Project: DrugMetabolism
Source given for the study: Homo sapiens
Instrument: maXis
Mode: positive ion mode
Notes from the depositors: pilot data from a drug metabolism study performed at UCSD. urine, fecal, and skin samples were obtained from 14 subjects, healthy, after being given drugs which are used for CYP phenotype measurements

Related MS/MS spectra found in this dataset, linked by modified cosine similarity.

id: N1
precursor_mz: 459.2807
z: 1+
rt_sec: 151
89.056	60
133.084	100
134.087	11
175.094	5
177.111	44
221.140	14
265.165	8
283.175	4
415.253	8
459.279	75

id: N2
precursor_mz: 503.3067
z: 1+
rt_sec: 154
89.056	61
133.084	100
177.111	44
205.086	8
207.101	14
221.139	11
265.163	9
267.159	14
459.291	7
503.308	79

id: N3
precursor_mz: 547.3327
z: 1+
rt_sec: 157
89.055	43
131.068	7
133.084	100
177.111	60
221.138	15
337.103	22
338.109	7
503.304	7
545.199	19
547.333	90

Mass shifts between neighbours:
N1 to N2: +44.026, +C2H4O
N1 to N3: +88.052, +C4H8O2

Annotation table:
N1: Main product ions: 415.253 C18H39O10+, 265.165 C12H25O6+, 177.111 C8H17O4+, 133.084 C6H13O3+. [M+H]+, C20H42O11, OCCOCCOCCOCCOCCOCCOCCOCCOCCOCCO, decaethylene glycol [level 2]
N2: Peaks explained: 177.111 C8H17O4+, 133.084 C6H13O3+. Composition C22H47O12+; not identified further.
N3: Main product ions: 503.304 C22H47O12+, 221.138 C10H21O5+, 177.111 C8H17O4+, 133.084 C6H13O3+. Composition C24H51O13+; not identified further. Class: Organooxygen compounds.
